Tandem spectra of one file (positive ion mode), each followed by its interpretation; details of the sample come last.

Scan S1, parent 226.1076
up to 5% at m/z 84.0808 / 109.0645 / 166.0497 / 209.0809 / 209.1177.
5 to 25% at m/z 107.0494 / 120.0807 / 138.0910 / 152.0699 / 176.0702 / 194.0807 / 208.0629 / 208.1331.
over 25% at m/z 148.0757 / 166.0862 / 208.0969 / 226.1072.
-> C11H16NO4+; most likely C11H15NO4 as [M+H]+. No structure assigned. RT 4.1 min.
Peak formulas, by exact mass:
  226.1072: precursor
  208.0969: C11H14NO3+ (H2O lost)
  194.0807: C10H12NO3+ (CH4O lost)
  176.0702: C10H10NO2+ (CH6O2 lost)
  166.0862: C9H12NO2+ (C2H4O2 lost)
  152.0699: C8H10NO2+ (C3H6O2 lost)
  148.0757: C9H10NO+ (C2H6O3 lost)
  138.0910: C8H12NO+ (C3H4O3 lost)
  120.0807: C8H10N+ (C3H6O4 lost)
  107.0494: C7H7O+ (C4H9NO3 lost)
  84.0808: C5H10N+ (C6H6O4 lost)

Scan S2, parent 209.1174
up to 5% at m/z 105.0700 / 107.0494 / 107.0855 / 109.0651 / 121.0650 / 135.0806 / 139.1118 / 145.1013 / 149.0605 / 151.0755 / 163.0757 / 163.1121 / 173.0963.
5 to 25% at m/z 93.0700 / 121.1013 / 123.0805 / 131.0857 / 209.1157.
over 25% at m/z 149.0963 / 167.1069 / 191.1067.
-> Composition C12H17O3+; not identified further. RT 4.1 min.
Peak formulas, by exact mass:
  209.1157: precursor
  191.1067: C12H15O2+ (H2O lost)
  167.1069: C10H15O2+ (C2H2O lost)
  163.1121: C11H15O+ (CH2O2 lost)
  151.0755: C9H11O2+ (C3H6O lost)
  149.0963: C10H13O+ (C2H4O2 lost)
  149.0605: C9H9O2+ (C3H8O lost)
  145.1013: C11H13+ (CH2O2 + H2O lost)
  135.0806: C9H11O+ (C3H6O2 lost)
  131.0857: C10H11+ (C2H6O3 lost)
  107.0855: C8H11+ (C4H6O3 lost)
  105.0700: C8H9+ (C4H8O3 lost)
  93.0700: C7H9+ (C5H8O3 lost)

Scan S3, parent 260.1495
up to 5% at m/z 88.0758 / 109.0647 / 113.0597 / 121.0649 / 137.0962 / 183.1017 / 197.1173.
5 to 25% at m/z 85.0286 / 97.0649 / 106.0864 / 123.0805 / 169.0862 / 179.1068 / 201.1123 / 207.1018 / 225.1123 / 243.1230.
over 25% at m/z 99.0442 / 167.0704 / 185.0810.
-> Composition C12H22NO5+; not identified further. RT 4.1 min.
Peak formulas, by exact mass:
  243.1230: C12H19O5+ (NH3 lost)
  225.1123: C12H17O4+ (H2O + NH3 lost)
  207.1018: C12H15O3+ (2 H2O + NH3 lost)
  201.1123: C10H17O4+ (C2H5NO lost)
  185.0810: C9H13O4+ (C3H9NO lost)
  179.1068: C11H15O2+ (CH7NO3 lost)
  169.0862: C9H13O3+ (C3H9NO2 lost)
  167.0704: C9H11O3+ (C3H11NO2 lost)
  99.0442: C5H7O2+ (C7H15NO3 lost)
  97.0649: C6H9O+ (C6H13NO4 lost)
  85.0286: C4H5O2+ (C8H17NO3 lost)

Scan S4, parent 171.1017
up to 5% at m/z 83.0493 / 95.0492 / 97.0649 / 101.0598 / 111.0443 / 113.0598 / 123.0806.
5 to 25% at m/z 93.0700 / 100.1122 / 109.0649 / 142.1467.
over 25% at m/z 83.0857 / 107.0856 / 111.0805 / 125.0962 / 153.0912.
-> Composition C9H15O3+; not identified further. RT 4.1 min.
Peak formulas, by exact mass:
  153.0912: C9H13O2+ (H2O lost)
  125.0962: C8H13O+ (CH2O2 lost)
  111.0805: C7H11O+ (C2H4O2 lost)
  109.0649: C7H9O+ (C2H6O2 lost)
  107.0856: C8H11+ (CH2O2 + H2O lost)
  101.0598: C5H9O2+ (C4H6O lost)
  93.0700: C7H9+ (C2H6O3 lost)
  83.0857: C6H11+ (C3H4O3 lost)

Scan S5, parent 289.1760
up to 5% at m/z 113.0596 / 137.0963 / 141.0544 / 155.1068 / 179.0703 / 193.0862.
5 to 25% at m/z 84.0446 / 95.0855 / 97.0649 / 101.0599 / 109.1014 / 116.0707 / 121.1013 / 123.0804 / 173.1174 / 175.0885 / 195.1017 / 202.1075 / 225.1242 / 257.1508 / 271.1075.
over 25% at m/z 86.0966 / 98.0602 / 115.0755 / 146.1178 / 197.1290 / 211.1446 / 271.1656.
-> C13H25N2O5+; most likely C13H24N2O5 as [M+H]+. No structure assigned. Class: Carboxylic acids and derivatives. RT 4.1 min.
Peak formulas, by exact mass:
  271.1656: C13H23N2O4+ (H2O lost)
  257.1508: C12H21N2O4+ (CH4O lost)
  225.1242: C11H17N2O3+ (C2H8O2 lost)
  211.1446: C11H19N2O2+ (C2H6O3 lost)
  202.1075: C9H16NO4+ (C4H9NO lost)
  197.1290: C10H17N2O2+ (C3H8O3 lost)
  195.1017: C11H15O3+ (C2H10N2O2 lost)
  173.1174: C9H17O3+ (C4H8N2O2 lost)
  155.1068: C9H15O2+ (C4H10N2O3 lost)
  146.1178: C7H16NO2+ (C6H9NO3 lost)
  116.0707: C5H10NO2+ (C8H15NO3 lost)
  115.0755: C6H11O2+ (C7H14N2O3 lost)
  113.0596: C6H9O2+ (C7H16N2O3 lost)
  109.1014: C8H13+ (C5H12N2O5 lost)
  101.0599: C5H9O2+ (C8H16N2O3 lost)
  98.0602: C5H8NO+ (C8H17NO4 lost)
  97.0649: C6H9O+ (C7H16N2O4 lost)
  95.0855: C7H11+ (C6H14N2O5 lost)
  86.0966: C5H12N+
  84.0446: C4H6NO+
Possible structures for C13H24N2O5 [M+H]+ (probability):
  COC(=O)CCC(N)C(=O)NC(CC(C)C)C(=O)OC (in silico) (0.13)
  something else (0.87)

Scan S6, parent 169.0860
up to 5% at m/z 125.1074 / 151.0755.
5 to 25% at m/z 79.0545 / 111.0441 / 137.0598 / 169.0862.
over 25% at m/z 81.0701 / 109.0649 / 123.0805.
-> Composition C9H13O3+; not identified further. RT 4.1 min.
Peak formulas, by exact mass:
  169.0862: precursor
  137.0598: C8H9O2+ (CH4O lost)
  111.0441: C6H7O2+ (C3H6O lost)
  109.0649: C7H9O+ (C2H4O2 lost)
  81.0701: C6H9+ (C3H4O3 lost)
  79.0545: C6H7+ (C3H6O3 lost)

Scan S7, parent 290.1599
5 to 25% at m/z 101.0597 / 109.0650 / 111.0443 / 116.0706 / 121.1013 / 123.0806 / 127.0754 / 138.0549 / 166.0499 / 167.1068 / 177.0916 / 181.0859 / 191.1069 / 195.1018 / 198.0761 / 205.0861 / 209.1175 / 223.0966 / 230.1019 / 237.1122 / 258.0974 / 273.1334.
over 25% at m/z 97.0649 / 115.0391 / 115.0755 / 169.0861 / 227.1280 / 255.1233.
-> Composition C13H24NO6+; not identified further. RT 4.1 min.
Peak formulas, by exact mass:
  273.1334: C13H21O6+ (NH3 lost)
  255.1233: C13H19O5+ (H2O + NH3 lost)
  237.1122: C13H17O4+ (2 H2O + NH3 lost)
  230.1019: C10H16NO5+ (C3H8O lost)
  227.1280: C12H19O4+ (CH5NO2 lost)
  223.0966: C12H15O4+ (CH9NO2 lost)
  209.1175: C12H17O3+ (CH7NO3 lost)
  205.0861: C12H13O3+ (CH11NO3 lost)
  195.1018: C11H15O3+ (C2H9NO3 lost)
  191.1069: C12H15O2+ (CH9NO4 lost)
  181.0859: C10H13O3+ (C3H11NO3 lost)
  177.0916: C11H13O2+ (C2H11NO4 lost)
  169.0861: C9H13O3+ (C4H11NO3 lost)
  167.1068: C10H15O2+ (C3H9NO4 lost)
  127.0754: C7H11O2+ (C6H13NO4 lost)
  115.0755: C6H11O2+ (C7H13NO4 lost)
  115.0391: C5H7O3+ (C8H17NO3 lost)
  111.0443: C6H7O2+ (C7H17NO4 lost)
  109.0650: C7H9O+ (C6H15NO5 lost)
  101.0597: C5H9O2+ (C8H15NO4 lost)
  97.0649: C6H9O+ (C7H15NO5 lost)

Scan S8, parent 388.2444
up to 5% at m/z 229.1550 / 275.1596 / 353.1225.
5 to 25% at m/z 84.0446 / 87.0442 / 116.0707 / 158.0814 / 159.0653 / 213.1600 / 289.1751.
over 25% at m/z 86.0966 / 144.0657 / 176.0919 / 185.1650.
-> C18H34N3O6+; most likely C18H33N3O6 as [M+H]+. No structure assigned. Class: Polypeptides. RT 4.1 min.
Peak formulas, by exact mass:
  289.1751: C13H25N2O5+ (C5H9NO lost)
  275.1596: C12H23N2O5+ (C6H11NO lost)
  213.1600: C11H21N2O2+ (C7H13NO4 lost)
  185.1650: C10H21N2O+
  176.0919: C7H14NO4+
  159.0653: C7H11O4+
  158.0814: C7H12NO3+
  144.0657: C6H10NO3+
  116.0707: C5H10NO2+
  87.0442: C4H7O2+
  86.0966: C5H12N+
  84.0446: C4H6NO+

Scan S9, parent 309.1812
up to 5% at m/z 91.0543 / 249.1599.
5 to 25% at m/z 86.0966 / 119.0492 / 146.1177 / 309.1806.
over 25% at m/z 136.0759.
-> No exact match. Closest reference: H-Tyr-Leu-OH, CC(C)CC(NC(=O)C(N)Cc1ccc(O)cc1)C(=O)O ([M+H]+ 295.1652), shifted by +14.0157 (+CH2). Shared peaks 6, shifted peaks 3. So [M+H]+ of C16H24N2O4. Likely change: one more CH2 (methylated form or homolog). RT 4.2 min.
Peak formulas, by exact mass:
  309.1806: precursor
  249.1599: C14H21N2O2+ (C2H4O2 lost)
  146.1177: C7H16NO2+ (C9H9NO2 lost)
  136.0759: C8H10NO+ (C8H15NO3 lost)
  119.0492: C8H7O+ (C8H18N2O3 lost)
  91.0543: C7H7+
  86.0966: C5H12N+

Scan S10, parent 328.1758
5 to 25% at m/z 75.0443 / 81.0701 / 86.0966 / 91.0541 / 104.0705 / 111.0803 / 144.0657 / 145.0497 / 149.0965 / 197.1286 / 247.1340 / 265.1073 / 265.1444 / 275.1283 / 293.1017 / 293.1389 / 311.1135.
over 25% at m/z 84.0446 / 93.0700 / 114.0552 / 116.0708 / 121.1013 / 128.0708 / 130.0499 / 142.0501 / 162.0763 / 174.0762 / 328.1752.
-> Composition C16H26NO6+; not identified further. Class: Carboxylic acids and derivatives. RT 4.2 min.
Peak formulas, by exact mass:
  328.1752: precursor
  293.1389: C16H21O5+ (H2O + NH3 lost)
  275.1283: C16H19O4+ (2 H2O + NH3 lost)
  265.1444: C15H21O4+ (CH5NO2 lost)
  265.1073: C14H17O5+ (C2H9NO lost)
  247.1340: C15H19O3+ (CH7NO3 lost)
  174.0762: C7H12NO4+ (C9H14O2 lost)
  162.0763: C6H12NO4+ (C10H14O2 lost)
  149.0965: C10H13O+ (C6H13NO5 lost)
  145.0497: C6H9O4+ (C10H17NO2 lost)
  144.0657: C6H10NO3+ (C10H16O3 lost)
  142.0501: C6H8NO3+ (C10H18O3 lost)
  130.0499: C5H8NO3+ (C11H18O3 lost)
  128.0708: C6H10NO2+
  116.0708: C5H10NO2+
  114.0552: C5H8NO2+
  111.0803: C7H11O+
  104.0705: C4H10NO2+
  93.0700: C7H9+
  91.0541: C7H7+
  86.0966: C5H12N+
  84.0446: C4H6NO+
  81.0701: C6H9+
  75.0443: C3H7O2+

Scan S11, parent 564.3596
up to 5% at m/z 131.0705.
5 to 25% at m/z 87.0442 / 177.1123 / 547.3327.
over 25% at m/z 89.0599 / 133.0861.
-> Putatively dodecaethylene glycol (C24H50O13, [M+NH4]+): C(COCCO)OCCOCCOCCOCCOCCOCCOCCOCCOCCOCCO. RT 4.2 min.
Peak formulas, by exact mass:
  547.3327: C24H51O13+ (NH3 lost)
  177.1123: C8H17O4+ (*CCOCCOCCOCCO)
  131.0705: C6H11O3+
  89.0599: C4H9O2+ (*CCOCCO)
  87.0442: C4H7O2+

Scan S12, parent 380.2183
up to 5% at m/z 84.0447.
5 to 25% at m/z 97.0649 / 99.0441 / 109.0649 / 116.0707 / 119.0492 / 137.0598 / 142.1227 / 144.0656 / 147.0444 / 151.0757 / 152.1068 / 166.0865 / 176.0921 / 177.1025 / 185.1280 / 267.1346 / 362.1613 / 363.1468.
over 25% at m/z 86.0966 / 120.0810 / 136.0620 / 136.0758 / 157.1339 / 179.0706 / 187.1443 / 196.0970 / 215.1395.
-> C19H30N3O5+; most likely C19H29N3O5 as [M+H]+. No structure assigned. Class: Polypeptides. RT 4.2 min.
Peak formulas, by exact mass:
  267.1346: C13H19N2O4+ (C6H11NO lost)
  215.1395: C10H19N2O3+ (C9H11NO2 lost)
  196.0970: C10H14NO3+ (C9H16N2O2 lost)
  187.1443: C9H19N2O2+ (C10H11NO3 lost)
  185.1280: C9H17N2O2+ (C10H13NO3 lost)
  179.0706: C10H11O3+
  177.1025: C10H13N2O+
  176.0921: C7H14NO4+
  166.0865: C9H12NO2+
  157.1339: C8H17N2O+
  152.1068: C9H14NO+
  151.0757: C9H11O2+
  147.0444: C9H7O2+
  144.0656: C6H10NO3+
  142.1227: C8H16NO+
  137.0598: C8H9O2+
  136.0758: C8H10NO+
  120.0810: C8H10N+
  119.0492: C8H7O+
  116.0707: C5H10NO2+
  109.0649: C7H9O+
  99.0441: C5H7O2+
  97.0649: C6H9O+
  86.0966: C5H12N+
  84.0447: C4H6NO+

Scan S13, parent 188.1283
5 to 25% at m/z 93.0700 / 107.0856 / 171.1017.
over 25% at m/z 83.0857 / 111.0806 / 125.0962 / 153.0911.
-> Composition C9H18NO3+; not identified further. Class: Lactones. RT 4.2 min.
Peak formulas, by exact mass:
  171.1017: C9H15O3+ (NH3 lost)
  153.0911: C9H13O2+ (H2O + NH3 lost)
  125.0962: C8H13O+ (CH5NO2 lost)
  111.0806: C7H11O+ (C2H7NO2 lost)
  107.0856: C8H11+ (CH7NO3 lost)
  93.0700: C7H9+ (C2H9NO3 lost)
  83.0857: C6H11+ (C3H7NO3 lost)

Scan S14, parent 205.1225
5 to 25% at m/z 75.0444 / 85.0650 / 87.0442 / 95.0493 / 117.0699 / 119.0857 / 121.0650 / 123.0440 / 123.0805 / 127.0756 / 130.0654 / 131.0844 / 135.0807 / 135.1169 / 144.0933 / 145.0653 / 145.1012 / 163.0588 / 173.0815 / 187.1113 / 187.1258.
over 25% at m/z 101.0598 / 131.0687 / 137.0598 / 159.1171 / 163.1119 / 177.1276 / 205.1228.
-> Composition C13H17O2+; not identified further. RT 4.2 min.
Peak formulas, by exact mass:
  205.1228: precursor
  187.1113: C13H15O+ (H2O lost)
  177.1276: C12H17O+ (CO lost)
  163.1119: C11H15O+ (C2H2O lost)
  159.1171: C12H15+ (CH2O2 lost)
  145.1012: C11H13+ (C2H4O2 lost)
  145.0653: C10H9O+ (C3H8O lost)
  144.0933: C11H12+•
  137.0598: C8H9O2+ (C5H8 lost)
  135.1169: C10H15+ (C3H2O2 lost)
  135.0807: C9H11O+ (C4H6O lost)
  127.0756: C7H11O2+ (C6H6 lost)
  123.0440: C7H7O2+ (C6H10 lost)
  121.0650: C8H9O+ (C5H8O lost)
  119.0857: C9H11+ (C4H6O2 lost)
  117.0699: C9H9+ (C4H8O2 lost)
  101.0598: C5H9O2+ (C8H8 lost)
  95.0493: C6H7O+ (C7H10O lost)
  87.0442: C4H7O2+ (C9H10 lost)
  85.0650: C5H9O+ (C8H8O lost)
  75.0444: C3H7O2+ (C10H10 lost)

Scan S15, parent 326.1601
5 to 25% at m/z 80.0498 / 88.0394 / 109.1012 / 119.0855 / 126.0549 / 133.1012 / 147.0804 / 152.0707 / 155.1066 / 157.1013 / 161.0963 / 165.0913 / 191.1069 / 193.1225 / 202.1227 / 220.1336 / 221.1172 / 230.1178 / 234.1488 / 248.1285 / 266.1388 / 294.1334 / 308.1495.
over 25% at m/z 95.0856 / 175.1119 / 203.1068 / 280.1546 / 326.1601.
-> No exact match. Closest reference: 3-Pyrrolidineacetic acid, 2-carboxy-4-[(1Z,3E,5R)-5-carboxy-1-methyl-1,3-hexadien-1-yl]-, (2S,3S,4S)-, CC(=CC=CC(C)C(=O)O)C1CNC(C(=O)O)C1CC(=O)O ([M+H]+ 312.1442), shifted by +14.0157 (+CH2). 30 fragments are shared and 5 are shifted. Likely C16H23NO6, observed as [M+H]+. Likely change: one more CH2 (methylated form or homolog). The scaffold is a hypothesis. RT 4.2 min.
Peak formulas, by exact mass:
  326.1601: precursor
  308.1495: C16H22NO5+ (H2O lost)
  294.1334: C15H20NO5+ (CH4O lost)
  280.1546: C15H22NO4+ (CH2O2 lost)
  266.1388: C14H20NO4+ (C2H4O2 lost)
  248.1285: C14H18NO3+ (C2H6O3 lost)
  234.1488: C14H20NO2+ (C2H4O4 lost)
  230.1178: C14H16NO2+ (C2H8O4 lost)
  221.1172: C13H17O3+ (C3H7NO3 lost)
  220.1336: C13H18NO2+ (C3H6O4 lost)
  203.1068: C13H15O2+ (C3H9NO4 lost)
  202.1227: C13H16NO+ (C3H8O5 lost)
  193.1225: C12H17O2+ (C4H7NO4 lost)
  191.1069: C12H15O2+ (C4H9NO4 lost)
  175.1119: C12H15O+ (C4H9NO5 lost)
  165.0913: C10H13O2+ (C6H11NO4 lost)
  161.0963: C11H13O+ (C5H11NO5 lost)
  157.1013: C12H13+ (C4H11NO6 lost)
  155.1066: C9H15O2+ (C7H9NO4 lost)
  152.0707: C8H10NO2+ (C8H14O4 lost)
  147.0804: C10H11O+ (C6H13NO5 lost)
  126.0549: C6H8NO2+
  119.0855: C9H11+
  109.1012: C8H13+
  95.0856: C7H11+
  88.0394: C3H6NO2+
  80.0498: C5H6N+

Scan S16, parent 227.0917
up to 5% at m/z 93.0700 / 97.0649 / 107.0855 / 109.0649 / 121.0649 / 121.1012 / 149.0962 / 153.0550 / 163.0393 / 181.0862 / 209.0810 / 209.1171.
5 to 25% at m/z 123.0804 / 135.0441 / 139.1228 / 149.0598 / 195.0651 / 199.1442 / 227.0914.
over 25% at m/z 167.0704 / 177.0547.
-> C11H15O5+; most likely C11H14O5 as [M+H]+. No structure assigned. RT 4.3 min.
Peak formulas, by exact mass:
  227.0914: precursor
  209.0810: C11H13O4+ (H2O lost)
  195.0651: C10H11O4+ (CH4O lost)
  177.0547: C10H9O3+ (CH6O2 lost)
  167.0704: C9H11O3+ (C2H4O2 lost)
  149.0962: C10H13O+ (CH2O4 lost)
  149.0598: C9H9O2+ (C2H6O3 lost)
  135.0441: C8H7O2+ (C3H8O3 lost)
  97.0649: C6H9O+ (C5H6O4 lost)

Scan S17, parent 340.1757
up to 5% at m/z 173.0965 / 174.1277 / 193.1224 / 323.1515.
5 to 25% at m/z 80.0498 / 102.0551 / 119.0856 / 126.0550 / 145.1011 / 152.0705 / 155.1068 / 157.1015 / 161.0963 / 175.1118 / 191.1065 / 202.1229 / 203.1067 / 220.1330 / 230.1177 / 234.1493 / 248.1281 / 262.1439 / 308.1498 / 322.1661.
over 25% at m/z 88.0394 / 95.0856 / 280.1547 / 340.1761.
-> C17H26NO6+; most likely C17H25NO6 as [M+H]+. No structure assigned. Class: Carboxylic acids and derivatives. RT 4.3 min.
Peak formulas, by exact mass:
  340.1761: precursor
  322.1661: C17H24NO5+ (H2O lost)
  308.1498: C16H22NO5+ (CH4O lost)
  280.1547: C15H22NO4+ (C2H4O2 lost)
  262.1439: C15H20NO3+ (C2H6O3 lost)
  248.1281: C14H18NO3+ (C3H8O3 lost)
  234.1493: C14H20NO2+ (C3H6O4 lost)
  230.1177: C14H16NO2+ (C3H10O4 lost)
  220.1330: C13H18NO2+ (C4H8O4 lost)
  203.1067: C13H15O2+ (C4H11NO4 lost)
  202.1229: C13H16NO+ (C4H10O5 lost)
  193.1224: C12H17O2+ (C5H9NO4 lost)
  191.1065: C12H15O2+ (C5H11NO4 lost)
  175.1118: C12H15O+ (C5H11NO5 lost)
  174.1277: C12H16N+ (C5H10O6 lost)
  173.0965: C12H13O+ (C5H13NO5 lost)
  161.0963: C11H13O+ (C6H13NO5 lost)
  157.1015: C12H13+ (C5H13NO6 lost)
  155.1068: C9H15O2+ (C8H11NO4 lost)
  152.0705: C8H10NO2+ (C9H16O4 lost)
  145.1011: C11H13+ (C6H13NO6 lost)
  126.0550: C6H8NO2+
  119.0856: C9H11+
  102.0551: C4H8NO2+
  95.0856: C7H11+
  88.0394: C3H6NO2+
  80.0498: C5H6N+

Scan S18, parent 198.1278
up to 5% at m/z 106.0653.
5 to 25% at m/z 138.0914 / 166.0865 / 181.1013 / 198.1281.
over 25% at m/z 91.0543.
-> Composition C14H16N+; not identified further. Class: Benzene and substituted derivatives. RT 4.3 min.
Peak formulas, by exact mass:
  198.1281: precursor
  181.1013: C14H13+ (NH3 lost)
  91.0543: C7H7+ (C7H9N lost)

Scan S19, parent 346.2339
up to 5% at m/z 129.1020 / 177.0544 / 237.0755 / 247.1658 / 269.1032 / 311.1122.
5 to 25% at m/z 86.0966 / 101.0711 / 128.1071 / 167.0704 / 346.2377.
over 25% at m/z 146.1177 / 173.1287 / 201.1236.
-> C16H32N3O5+; most likely C16H31N3O5 as [M+H]+. No structure assigned. RT 4.3 min.
Peak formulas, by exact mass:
  346.2377: precursor
  247.1658: C11H23N2O4+ (C5H9NO lost)
  201.1236: C9H17N2O3+ (C7H15NO2 lost)
  177.0544: C10H9O3+ (C6H23N3O2 lost)
  173.1287: C8H17N2O2+ (C8H15NO3 lost)
  167.0704: C9H11O3+ (C7H21N3O2 lost)
  146.1177: C7H16NO2+
  129.1020: C6H13N2O+
  128.1071: C7H14NO+
  101.0711: C4H9N2O+
  86.0966: C5H12N+

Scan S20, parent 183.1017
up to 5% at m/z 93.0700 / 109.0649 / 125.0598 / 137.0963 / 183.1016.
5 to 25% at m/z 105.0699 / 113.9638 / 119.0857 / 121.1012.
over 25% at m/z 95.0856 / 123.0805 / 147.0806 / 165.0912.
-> Composition C10H15O3+; not identified further. RT 4.3 min.
Peak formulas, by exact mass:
  183.1016: precursor
  165.0912: C10H13O2+ (H2O lost)
  147.0806: C10H11O+ (2 H2O lost)
  119.0857: C9H11+ (CH2O2 + H2O lost)
  105.0699: C8H9+ (C2H6O3 lost)
  95.0856: C7H11+ (C3H4O3 lost)
  93.0700: C7H9+ (C3H6O3 lost)

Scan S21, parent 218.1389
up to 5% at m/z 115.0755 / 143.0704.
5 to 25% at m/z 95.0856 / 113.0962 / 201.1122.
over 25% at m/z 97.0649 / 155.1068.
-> Composition C10H20NO4+; not identified further. RT 4.3 min.
Peak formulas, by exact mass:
  201.1122: C10H17O4+ (NH3 lost)
  155.1068: C9H15O2+ (CH5NO2 lost)
  115.0755: C6H11O2+ (C4H9NO2 lost)
  113.0962: C7H13O+ (C3H7NO3 lost)
  97.0649: C6H9O+ (C4H11NO3 lost)
  95.0856: C7H11+ (C3H9NO4 lost)

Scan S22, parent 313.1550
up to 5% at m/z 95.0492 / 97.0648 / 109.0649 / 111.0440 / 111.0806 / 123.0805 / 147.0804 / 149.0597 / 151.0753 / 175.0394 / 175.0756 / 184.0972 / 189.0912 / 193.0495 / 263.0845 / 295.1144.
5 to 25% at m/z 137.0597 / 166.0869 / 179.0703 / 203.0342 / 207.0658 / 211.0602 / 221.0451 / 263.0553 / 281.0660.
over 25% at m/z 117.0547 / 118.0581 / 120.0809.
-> C18H21N2O3+; most likely C18H20N2O3 as [M+H]+. No structure assigned. Class: Carboxylic acids and derivatives. RT 4.3 min.
Peak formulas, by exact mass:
  184.0972: C9H14NO3+ (C9H7N lost)
  179.0703: C10H11O3+ (C8H10N2 lost)
  166.0869: C9H12NO2+ (C9H9NO lost)
  151.0753: C9H11O2+ (C9H10N2O lost)
  149.0597: C9H9O2+ (C9H12N2O lost)
  137.0597: C8H9O2+ (C10H12N2O lost)
  120.0809: C8H10N+ (C10H11NO3 lost)
  117.0547: C5H9O3+ (C13H12N2 lost)
  109.0649: C7H9O+
  97.0648: C6H9O+
  95.0492: C6H7O+
Possible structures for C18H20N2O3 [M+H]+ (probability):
  Phe-Phe, NC(Cc1ccccc1)C(=O)NC(Cc1ccccc1)C(=O)O (0.32)
  Cc1ccc(NC(=O)NC(Cc2ccccc2)C(=O)O)cc1C (0.04)
  something else (0.64)

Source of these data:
Organism or sample type: Pseudo-nitzschia cuspidata
MS platform: Q Exactive
Study design: Cultures of the diatom Pseudo-nitzschia cuspidata treated with jasmonic acid were analysed by LC-MS on a Q Exactive, alongside domoic acid and related standards, blanks and QC runs.
Treatment: jasmonic acid
Method: Q Exactive
Project: 220420 PcuspJA EnvMetabOrbi
